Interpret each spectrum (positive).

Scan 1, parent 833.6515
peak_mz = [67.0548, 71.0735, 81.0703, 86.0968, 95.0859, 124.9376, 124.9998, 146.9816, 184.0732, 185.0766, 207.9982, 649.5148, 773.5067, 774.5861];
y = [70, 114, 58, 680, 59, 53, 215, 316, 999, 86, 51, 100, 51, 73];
ann = ["C5H7+", "", "C6H9+", "C5H12N+", "C7H11+", "", "", "C2H5NaO4P+", "", "", "C3H8NNaO6P+", "", "", ""]
Composition C47H91N2NaO6P+; not identified further. Elutes at 341 s.

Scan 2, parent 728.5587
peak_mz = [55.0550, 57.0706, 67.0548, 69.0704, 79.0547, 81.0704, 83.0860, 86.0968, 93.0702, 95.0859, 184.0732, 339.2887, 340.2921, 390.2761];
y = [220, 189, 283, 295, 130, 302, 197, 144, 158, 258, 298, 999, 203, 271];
ann = ["C4H7+", "C4H9+", "C5H7+", "C5H9+", "C6H7+", "C6H9+", "C6H11+", "C5H12N+", "C7H9+", "C7H11+", "", "", "", ""]
Composition C39H80NNaO7P+; not identified further. Class: Glycerophospholipids. This ion alone may not settle the call. Elutes at 256 s.

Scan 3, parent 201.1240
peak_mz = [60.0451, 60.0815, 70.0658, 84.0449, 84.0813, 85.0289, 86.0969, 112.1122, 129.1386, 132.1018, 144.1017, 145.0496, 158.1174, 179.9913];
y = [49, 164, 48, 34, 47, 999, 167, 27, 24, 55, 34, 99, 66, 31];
ann = ["C2H6NO+", "C3H10N+", "C4H8N+", "", "C5H10N+", "C4H5O2+", "C5H12N+", "", "", "C6H14NO2+", "", "", "C8H16NO2+", ""]
Composition C9H17N2O3+; not identified further. Elutes at 32 s.

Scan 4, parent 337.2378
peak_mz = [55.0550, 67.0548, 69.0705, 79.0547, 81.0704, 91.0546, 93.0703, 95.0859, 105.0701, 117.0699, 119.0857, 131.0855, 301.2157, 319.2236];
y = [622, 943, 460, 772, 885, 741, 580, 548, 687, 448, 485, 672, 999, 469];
ann = ["C4H7+", "C5H7+", "C5H9+", "C6H7+", "C6H9+", "C7H7+", "C7H9+", "C7H11+", "C8H9+", "C9H9+", "C9H11+", "C10H11+", "C20H29O2+", ""]
Composition C20H33O4+; not identified further. Elutes at 157 s.
Candidates, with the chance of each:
- dinoprost, CCCCCC(O)C=CC1C(O)CC(O)C1CC=CCCCC(=O)O as [M+H-H2O]+ (30%)
- PGB1, CCCCCC(O)C=CC1=C(CCCCCCC(=O)O)C(=O)CC1 as [M+H]+ (26%)
- Prostaglandin F2-alpha 1,11-lactone, CCCCCC(O)C=CC1C2CC(O)C1CC=CCCCC(=O)O2 as [M+H]+ (4%)
- other (40%)

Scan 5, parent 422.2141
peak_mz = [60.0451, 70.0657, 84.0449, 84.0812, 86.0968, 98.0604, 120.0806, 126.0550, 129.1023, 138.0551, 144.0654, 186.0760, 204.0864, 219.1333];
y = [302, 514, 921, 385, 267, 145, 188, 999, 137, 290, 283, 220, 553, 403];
ann = ["C2H6NO+", "C4H8N+", "C4H6NO+", "C5H10N+", "C5H12N+", "C5H8NO+", "C8H10N+", "C6H8NO2+", "C6H13N2O+", "C7H8NO2+", "C6H10NO3+", "C8H12NO4+", "C8H14NO5+", ""]
Ion C17H32N3O9+, likely [M+H]+ of C17H31N3O9; structure open. Elutes at 41 s.
Candidates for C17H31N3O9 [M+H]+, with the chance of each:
- CC(=O)NC1C(OCC(N)C(=O)NC(CC(C)C)C(=O)O)OC(CO)C(O)C1O (in silico) (7%)
- CCC(C)C(NC(=O)C(N)COC1OC(CO)C(O)C(O)C1NC(C)=O)C(=O)O (in silico) (7%)
- other (86%)

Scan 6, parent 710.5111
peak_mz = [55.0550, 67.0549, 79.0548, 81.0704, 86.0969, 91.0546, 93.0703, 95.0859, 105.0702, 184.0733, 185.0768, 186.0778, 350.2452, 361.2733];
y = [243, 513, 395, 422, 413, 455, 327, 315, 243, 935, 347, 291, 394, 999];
ann = ["C4H7+", "C5H7+", "C6H7+", "C6H9+", "C5H12N+", "C7H7+", "C7H9+", "C7H11+", "C8H9+", "C5H15NO4P+", "", "", "C17H37NO4P+", "C23H37O3+"]
Composition C40H73NO7P+; not identified further. Class: Glycerophospholipids. Elutes at 228 s.

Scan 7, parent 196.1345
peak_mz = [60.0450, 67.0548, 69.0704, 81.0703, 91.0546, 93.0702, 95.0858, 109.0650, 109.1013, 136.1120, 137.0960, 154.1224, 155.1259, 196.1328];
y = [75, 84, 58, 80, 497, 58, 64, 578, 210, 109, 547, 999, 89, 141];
ann = ["C2H6NO+", "C5H7+", "C5H9+", "C6H9+", "C7H7+", "C7H9+", "C7H11+", "C7H9O+", "C8H13+", "C9H14N+", "C9H13O+", "C9H16NO+", "", "C11H18NO2+ (precursor)"]
Composition C11H18NO2+; not identified further. Elutes at 143 s.

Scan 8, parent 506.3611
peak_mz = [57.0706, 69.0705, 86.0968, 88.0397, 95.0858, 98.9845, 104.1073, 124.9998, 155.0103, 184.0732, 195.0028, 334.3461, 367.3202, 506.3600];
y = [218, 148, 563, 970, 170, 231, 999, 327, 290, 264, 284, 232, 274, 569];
ann = ["C4H9+", "C5H9+", "C5H12N+", "C3H6NO2+", "C7H11+", "H4O4P+", "C5H14NO+", "C2H6O4P+", "C3H8O5P+", "C5H15NO4P+", "", "C23H44N+", "C23H43O3+", "C26H53NO6P+ (precursor)"]
Tentative composition C26H53NO6P+. Class: Glycerophospholipids. Elutes at 190 s.

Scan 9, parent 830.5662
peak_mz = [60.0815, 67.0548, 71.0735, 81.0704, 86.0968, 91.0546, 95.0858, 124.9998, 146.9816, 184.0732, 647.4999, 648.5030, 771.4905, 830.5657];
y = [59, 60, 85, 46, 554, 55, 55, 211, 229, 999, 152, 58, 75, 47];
ann = ["C3H10N+", "C5H7+", "", "C6H9+", "C5H12N+", "C7H7+", "C7H11+", "", "C2H5NaO4P+", "", "", "", "", "C46H82NNaO8P+ (precursor)"]
Composition C46H82NNaO8P+; not identified further. Class: Glycerophospholipids. Elutes at 235 s.

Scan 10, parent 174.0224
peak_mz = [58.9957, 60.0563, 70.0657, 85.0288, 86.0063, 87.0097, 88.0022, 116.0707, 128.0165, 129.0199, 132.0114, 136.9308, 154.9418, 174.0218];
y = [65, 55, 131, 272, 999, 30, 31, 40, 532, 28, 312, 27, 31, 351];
ann = ["C2H3S+", "", "C4H8N+", "C4H5O2+", "C3H4NS+", "", "", "", "C5H6NOS+", "", "C4H6NO2S+", "", "", "C6H8NO3S+ (precursor)"]
Tentative composition C6H8NO3S+. This ion alone may not settle the call. Elutes at 64 s.

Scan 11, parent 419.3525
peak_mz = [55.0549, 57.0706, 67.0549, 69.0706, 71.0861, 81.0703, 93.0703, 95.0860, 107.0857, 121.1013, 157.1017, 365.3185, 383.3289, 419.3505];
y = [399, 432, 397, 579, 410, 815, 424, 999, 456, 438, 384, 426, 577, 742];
ann = ["C4H7+", "C4H9+", "", "C5H9+", "C5H11+", "C6H9+", "C7H9+", "C7H11+", "C8H11+", "C9H13+", "C12H13+", "", "", "C27H47O3+ (precursor)"]
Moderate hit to cholestan-6-oxo-3,5-diol (LMST01010126), C1CC2C(CC(=O)C3(O)CC(O)CCC23C)C2CCC(C(C)CCCC(C)C)C12C; C27H46O3 as [M+H]+. The formula is firmer than the structure. (Lipids and lipid-like molecules / Steroids and steroid derivatives). Elutes at 8 s.

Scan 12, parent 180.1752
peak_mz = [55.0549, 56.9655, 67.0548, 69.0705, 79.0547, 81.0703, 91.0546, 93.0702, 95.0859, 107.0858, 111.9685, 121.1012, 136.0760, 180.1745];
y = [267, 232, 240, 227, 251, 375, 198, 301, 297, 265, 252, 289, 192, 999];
ann = ["C4H7+", "", "C5H7+", "C5H9+", "C6H7+", "C6H9+", "C7H7+", "C7H9+", "C7H11+", "C8H11+", "", "C9H13+", "", "C12H22N+ (precursor)"]
Composition C12H22N+; not identified further. Elutes at 157 s.

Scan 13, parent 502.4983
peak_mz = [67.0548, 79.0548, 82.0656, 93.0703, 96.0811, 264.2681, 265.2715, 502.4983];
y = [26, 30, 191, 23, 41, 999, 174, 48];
ann = ["", "", "C5H8N+", "", "C6H10N+", "C18H34N+", "", "C34H64NO+ (precursor)"]
Composition C34H64NO+; not identified further. Elutes at 246 s.

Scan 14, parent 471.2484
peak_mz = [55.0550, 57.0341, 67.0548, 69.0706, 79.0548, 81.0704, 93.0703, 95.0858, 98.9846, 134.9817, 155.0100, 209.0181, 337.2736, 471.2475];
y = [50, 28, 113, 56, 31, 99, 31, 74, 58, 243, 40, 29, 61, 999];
ann = ["C4H7+", "C3H5O+", "C5H7+", "C5H9+", "C6H7+", "C6H9+", "C7H9+", "C7H11+", "", "CH5NaO4P+", "", "C4H11NaO6P+", "", "C22H41NaO7P+ (precursor)"]
Ion C22H41NaO7P+, likely [M+Na]+ of C22H41O7P; structure open. Class: Glycerophospholipids. Elutes at 195 s.
Candidates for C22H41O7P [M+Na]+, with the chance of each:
- CCCCCC=CCC=CCCCCCCCC(=O)OCC(O)COP(=O)(O)OC (43%)
- CCCCCC=CCC=CCCCCCCCC(=O)OC(CO)COP(=O)(O)OC (in silico) (5%)
- other (52%)

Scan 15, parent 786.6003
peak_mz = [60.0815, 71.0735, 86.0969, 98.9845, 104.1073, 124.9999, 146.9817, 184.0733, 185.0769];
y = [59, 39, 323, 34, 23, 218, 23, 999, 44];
ann = ["C3H10N+", "", "C5H12N+", "", "", "C2H6O4P+", "", "C5H15NO4P+", ""]
Composition C44H85NO8P+; not identified further. Class: Glycerophospholipids. Elutes at 290 s.

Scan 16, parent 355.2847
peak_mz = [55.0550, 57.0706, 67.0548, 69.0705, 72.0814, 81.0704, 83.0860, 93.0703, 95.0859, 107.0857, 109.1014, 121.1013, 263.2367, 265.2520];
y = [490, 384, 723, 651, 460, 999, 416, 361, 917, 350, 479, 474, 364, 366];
ann = ["C4H7+", "C4H9+", "C5H7+", "C5H9+", "", "C6H9+", "C6H11+", "C7H9+", "C7H11+", "C8H11+", "C8H13+", "C9H13+", "C18H31O+", "C18H33O+"]
Ion C21H39O4+, likely [M+H]+ of C21H38O4; structure open. Class: Fatty Acyls. Elutes at 12 s.

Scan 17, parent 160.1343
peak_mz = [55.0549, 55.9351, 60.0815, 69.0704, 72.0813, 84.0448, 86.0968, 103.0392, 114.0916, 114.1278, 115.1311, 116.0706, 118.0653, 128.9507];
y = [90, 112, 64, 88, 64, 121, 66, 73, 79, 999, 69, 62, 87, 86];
ann = ["C4H7+", "", "C3H10N+", "C5H9+", "C4H10N+", "C4H6NO+", "C5H12N+", "", "C6H12NO+", "C7H16N+", "", "C5H10NO2+", "", ""]
Composition C8H18NO2+; not identified further. Class: Carboxylic acids and derivatives. Elutes at 134 s.

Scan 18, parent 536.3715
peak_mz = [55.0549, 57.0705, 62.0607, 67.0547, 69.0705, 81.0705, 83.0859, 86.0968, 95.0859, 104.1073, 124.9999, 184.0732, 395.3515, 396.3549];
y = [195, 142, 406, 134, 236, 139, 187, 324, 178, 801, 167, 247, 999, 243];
ann = ["C4H7+", "C4H9+", "C2H8NO+", "C5H7+", "C5H9+", "C6H9+", "C6H11+", "C5H12N+", "C7H11+", "C5H14NO+", "C2H6O4P+", "C5H15NO4P+", "C25H47O3+", ""]
Composition C27H55NO7P+; not identified further. Class: Glycerophospholipids. Elutes at 191 s.

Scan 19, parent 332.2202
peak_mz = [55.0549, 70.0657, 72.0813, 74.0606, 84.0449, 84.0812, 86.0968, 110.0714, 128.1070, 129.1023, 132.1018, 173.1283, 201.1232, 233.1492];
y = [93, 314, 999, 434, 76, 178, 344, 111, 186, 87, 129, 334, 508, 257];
ann = ["C4H7+", "C4H8N+", "C4H10N+", "C3H8NO+", "C4H6NO+", "C5H10N+", "C5H12N+", "C5H8N3+", "C7H14NO+", "C6H13N2O+", "C6H14NO2+", "C8H17N2O2+", "C9H17N2O3+", "C10H21N2O4+"]
Ion C15H30N3O5+, likely [M+H]+ of C15H29N3O5; structure open. Class: Polypeptides. Elutes at 134 s.
Candidates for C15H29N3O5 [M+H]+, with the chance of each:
- Val-Thr-Leu, CC(C)CC(NC(=O)C(NC(=O)C(N)C(C)C)C(C)O)C(=O)O (13%)
- Val-Thr-Ile, CCC(C)C(NC(=O)C(NC(=O)C(N)C(C)C)C(C)O)C(=O)O (5%)
- other (82%)

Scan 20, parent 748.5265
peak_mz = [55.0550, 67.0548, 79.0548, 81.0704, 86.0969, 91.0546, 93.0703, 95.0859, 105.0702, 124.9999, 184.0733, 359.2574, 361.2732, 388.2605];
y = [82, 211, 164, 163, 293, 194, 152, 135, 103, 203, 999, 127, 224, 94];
ann = ["C4H7+", "C5H7+", "C6H7+", "C6H9+", "C5H12N+", "C7H7+", "C7H9+", "C7H11+", "C8H9+", "C2H6O4P+", "C5H15NO4P+", "C23H35O3+", "C23H37O3+", "C20H39NO4P+"]
Composition C43H75NO7P+; not identified further. Class: Glycerophospholipids. Elutes at 225 s.

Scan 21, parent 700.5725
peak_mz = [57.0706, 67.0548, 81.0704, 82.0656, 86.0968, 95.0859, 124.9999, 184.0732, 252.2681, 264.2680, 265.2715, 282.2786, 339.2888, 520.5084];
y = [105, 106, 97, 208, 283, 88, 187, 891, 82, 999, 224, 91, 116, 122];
ann = ["C4H9+", "C5H7+", "C6H9+", "C5H8N+", "", "C7H11+", "", "", "C17H34N+", "C18H34N+", "", "C18H36NO+", "C21H39O3+", "C34H66NO2+"]
Head-group and chain ions give hexosylceramide: HexCer 18:1;O2/16:0, C40H77NO8, [M+H]+. Elutes at 223 s.

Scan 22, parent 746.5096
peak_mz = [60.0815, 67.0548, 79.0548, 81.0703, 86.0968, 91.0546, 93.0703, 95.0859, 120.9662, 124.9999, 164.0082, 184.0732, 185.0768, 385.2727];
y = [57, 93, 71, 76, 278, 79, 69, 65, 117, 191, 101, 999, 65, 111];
ann = ["C3H10N+", "C5H7+", "C6H7+", "C6H9+", "C5H12N+", "C7H7+", "C7H9+", "C7H11+", "", "", "C2H8NNaO4P+", "", "", ""]
Composition C41H74NNaO7P+; not identified further. Class: Glycerophospholipids. This ion alone may not settle the call. Elutes at 236 s.

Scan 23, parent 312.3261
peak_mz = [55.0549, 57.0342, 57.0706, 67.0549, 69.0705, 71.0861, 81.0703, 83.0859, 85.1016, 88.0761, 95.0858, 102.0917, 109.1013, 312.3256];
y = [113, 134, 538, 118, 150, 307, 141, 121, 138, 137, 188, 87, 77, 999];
ann = ["C4H7+", "C3H5O+", "C4H9+", "C5H7+", "C5H9+", "C5H11+", "C6H9+", "C6H11+", "C6H13+", "C4H10NO+", "C7H11+", "C5H12NO+", "C8H13+", "C20H42NO+ (precursor)"]
Ion C20H42NO+, likely [M+H]+ of C20H41NO; structure open. Elutes at 210 s.
Candidates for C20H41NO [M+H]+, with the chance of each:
- Icosanamide, CCCCCCCCCCCCCCCCCCCC(N)=O (13%)
- other (87%)

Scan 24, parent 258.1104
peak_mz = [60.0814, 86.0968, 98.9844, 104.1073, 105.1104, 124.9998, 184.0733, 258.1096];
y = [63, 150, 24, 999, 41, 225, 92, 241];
Not annotated. Elutes at 15 s.

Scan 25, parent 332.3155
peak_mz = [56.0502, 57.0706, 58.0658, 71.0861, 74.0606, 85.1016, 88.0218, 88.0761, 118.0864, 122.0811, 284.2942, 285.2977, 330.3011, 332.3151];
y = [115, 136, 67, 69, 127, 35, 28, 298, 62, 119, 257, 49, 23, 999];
ann = ["C3H6N+", "C4H9+", "C3H8N+", "C5H11+", "C3H8NO+", "C6H13+", "", "C4H10NO+", "C5H12NO2+", "C4H12NO3+", "C18H38NO+", "", "", "C19H42NO3+ (precursor)"]
Composition C19H42NO3+; not identified further. Class: Organonitrogen compounds. Elutes at 172 s.
Candidates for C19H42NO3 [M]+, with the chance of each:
- CCCCCCCCCCCCCCC[N+](O)(CCO)CCO (in silico) (14%)
- other (86%)

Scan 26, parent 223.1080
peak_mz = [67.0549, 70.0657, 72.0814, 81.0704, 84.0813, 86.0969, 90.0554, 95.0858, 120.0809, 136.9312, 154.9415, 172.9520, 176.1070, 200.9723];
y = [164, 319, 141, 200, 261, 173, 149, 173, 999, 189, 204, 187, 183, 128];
ann = ["C5H7+", "C4H8N+", "C4H10N+", "C6H9+", "C5H10N+", "C5H12N+", "C3H8NO2+", "C7H11+", "C8H10N+", "", "", "", "", ""]
Ion C11H15N2O3+, likely [M+H]+ of C11H14N2O3; structure open. Elutes at 50 s.

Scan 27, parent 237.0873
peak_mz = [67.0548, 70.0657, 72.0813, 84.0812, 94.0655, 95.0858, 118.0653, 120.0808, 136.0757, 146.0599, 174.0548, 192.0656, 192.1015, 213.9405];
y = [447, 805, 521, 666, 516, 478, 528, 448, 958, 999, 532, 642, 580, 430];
ann = ["C5H7+", "C4H8N+", "", "C5H10N+", "C6H8N+", "C7H11+", "C8H8N+", "C8H10N+", "C8H10NO+", "C9H8NO+", "C10H8NO2+", "C10H10NO3+", "", ""]
Composition C11H13N2O4+; not identified further. Elutes at 42 s.
Candidates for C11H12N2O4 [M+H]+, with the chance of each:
- Formylkynurenine, NC(CC(=O)c1ccccc1NC=O)C(=O)O (30%)
- other (70%)

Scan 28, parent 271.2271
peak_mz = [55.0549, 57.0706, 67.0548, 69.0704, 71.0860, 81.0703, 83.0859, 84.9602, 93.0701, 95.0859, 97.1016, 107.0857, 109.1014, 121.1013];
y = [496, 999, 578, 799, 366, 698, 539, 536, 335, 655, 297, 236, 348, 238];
ann = ["C4H7+", "C4H9+", "C5H7+", "C5H9+", "C5H11+", "C6H9+", "C6H11+", "", "C7H9+", "C7H11+", "C7H13+", "C8H11+", "C8H13+", "C9H13+"]
Tentative composition C16H31O3+. Elutes at 443 s.

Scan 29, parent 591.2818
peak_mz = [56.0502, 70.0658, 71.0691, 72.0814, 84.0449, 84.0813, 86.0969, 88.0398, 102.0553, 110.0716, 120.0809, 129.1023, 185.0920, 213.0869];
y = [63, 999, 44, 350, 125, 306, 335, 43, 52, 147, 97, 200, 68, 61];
ann = ["C3H6N+", "C4H8N+", "", "C4H10N+", "C4H6NO+", "C5H10N+", "C5H12N+", "C3H6NO2+", "C4H8NO2+", "C5H8N3+", "C8H10N+", "C6H13N2O+", "C8H13N2O3+", "C9H13N2O4+"]
Composition C27H39N6O9+; not identified further. Elutes at 138 s.

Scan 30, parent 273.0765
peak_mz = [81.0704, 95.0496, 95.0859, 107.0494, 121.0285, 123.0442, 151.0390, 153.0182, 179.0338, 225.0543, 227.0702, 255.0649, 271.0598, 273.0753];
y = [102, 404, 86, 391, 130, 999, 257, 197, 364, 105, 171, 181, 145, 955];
ann = ["", "C6H7O+", "", "C7H7O+", "C7H5O2+", "C7H7O2+", "C8H7O3+", "C7H5O4+", "C9H7O4+", "C14H9O3+", "C14H11O3+", "C15H11O4+", "", "C15H13O5+ (precursor)"]
Ion C15H13O5+, likely [M+H]+ of C15H12O5; structure open. Class: Isoflavonoids. Elutes at 154 s.
Candidates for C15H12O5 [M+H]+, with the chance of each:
- BIDD:ER0071, O=C1c2c(O)cc(O)cc2OCC1c1ccc(O)cc1 (52%)
- 6-Hydroxydihydrodaidzein, O=C1c2cc(O)c(O)cc2OCC1c1ccc(O)cc1 (18%)
- 8-Hydroxydihydrodaidzein, O=C1c2ccc(O)c(O)c2OCC1c1ccc(O)cc1 (5%)
- 7,8-dihydroxy-3-(4-hydroxyphenyl)-3,4-dihydrochromen-2-one, O=C1Oc2c(ccc(O)c2O)CC1c1ccc(O)cc1 (4%)
- other (21%)

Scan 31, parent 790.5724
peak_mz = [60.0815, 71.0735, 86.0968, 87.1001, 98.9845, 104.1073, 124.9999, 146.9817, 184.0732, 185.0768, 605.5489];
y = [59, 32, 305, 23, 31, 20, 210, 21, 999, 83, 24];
ann = ["C3H10N+", "", "C5H12N+", "", "", "", "C2H6O4P+", "", "C5H15NO4P+", "", ""]
[M+H]+ of PC O-38:7, C46H80NO7P. Elutes at 228 s.

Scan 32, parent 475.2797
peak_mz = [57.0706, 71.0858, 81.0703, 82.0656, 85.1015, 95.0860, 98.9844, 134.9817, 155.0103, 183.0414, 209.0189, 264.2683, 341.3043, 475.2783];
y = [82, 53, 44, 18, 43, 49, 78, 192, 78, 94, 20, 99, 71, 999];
ann = ["C4H9+", "C5H11+", "C6H9+", "", "C6H13+", "C7H11+", "", "CH5NaO4P+", "", "", "C4H11NaO6P+", "", "C21H41O3+", "C22H45NaO7P+ (precursor)"]
Ion C22H45NaO7P+, likely [M+Na]+ of C22H45O7P; structure open. Class: Glycerophospholipids. Elutes at 230 s.
Candidates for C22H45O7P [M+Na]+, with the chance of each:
- CCCCCCCCCCCCCCCCCC(=O)OCC(O)COP(=O)(O)OC (48%)
- CCCCCCCCCCCCCCCCCC(=O)OC(CO)COP(=O)(O)OC (in silico) (4%)
- other (48%)

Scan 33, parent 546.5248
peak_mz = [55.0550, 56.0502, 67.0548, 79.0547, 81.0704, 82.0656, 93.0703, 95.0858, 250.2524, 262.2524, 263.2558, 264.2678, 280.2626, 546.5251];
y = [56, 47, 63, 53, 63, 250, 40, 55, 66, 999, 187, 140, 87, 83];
ann = ["C4H7+", "C3H6N+", "C5H7+", "C6H7+", "C6H9+", "C5H8N+", "", "C7H11+", "C17H32N+", "C18H32N+", "", "", "", "C36H68NO2+ (precursor)"]
Composition C36H68NO2+; not identified further. Elutes at 249 s.

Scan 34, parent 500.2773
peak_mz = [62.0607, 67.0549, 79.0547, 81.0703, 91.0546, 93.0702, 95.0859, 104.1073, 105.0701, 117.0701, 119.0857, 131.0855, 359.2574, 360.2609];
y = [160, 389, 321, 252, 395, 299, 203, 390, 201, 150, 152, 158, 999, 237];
ann = ["C2H8NO+", "C5H7+", "C6H7+", "C6H9+", "C7H7+", "C7H9+", "C7H11+", "C5H14NO+", "C8H9+", "C9H9+", "C9H11+", "C10H11+", "C23H35O3+", ""]
Composition C25H43NO7P+; not identified further. Class: Glycerophospholipids. Elutes at 169 s.

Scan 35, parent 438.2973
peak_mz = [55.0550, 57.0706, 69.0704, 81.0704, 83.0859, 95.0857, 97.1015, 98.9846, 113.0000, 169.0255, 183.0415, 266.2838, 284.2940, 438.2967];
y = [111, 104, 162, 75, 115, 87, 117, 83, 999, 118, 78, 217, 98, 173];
ann = ["C4H7+", "C4H9+", "C5H9+", "C6H9+", "C6H11+", "C7H11+", "C7H13+", "H4O4P+", "CH6O4P+", "C4H10O5P+", "C5H12O5P+", "C18H36N+", "", "C21H45NO6P+ (precursor)"]
Composition C21H45NO6P+; not identified further. Elutes at 224 s.

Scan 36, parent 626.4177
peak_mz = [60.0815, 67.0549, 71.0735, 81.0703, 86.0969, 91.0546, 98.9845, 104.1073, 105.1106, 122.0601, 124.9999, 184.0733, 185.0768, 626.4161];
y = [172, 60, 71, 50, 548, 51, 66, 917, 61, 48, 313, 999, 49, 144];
ann = ["C3H10N+", "C5H7+", "", "C6H9+", "C5H12N+", "C7H7+", "", "C5H14NO+", "", "C7H8NO+", "", "", "", "C32H62NNaO7P+ (precursor)"]
Composition C32H62NNaO7P+; not identified further. Class: Glycerophospholipids. Elutes at 188 s.

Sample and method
Organism or sample type: Mus musculus
MS platform: Q Exactive Plus
Sample metadata: treatment: vehicle; health: acute Chagas disease (T. cruzi infected); time: 10 days of treatment; material: large intestine tissue; intestine segment position: C
Data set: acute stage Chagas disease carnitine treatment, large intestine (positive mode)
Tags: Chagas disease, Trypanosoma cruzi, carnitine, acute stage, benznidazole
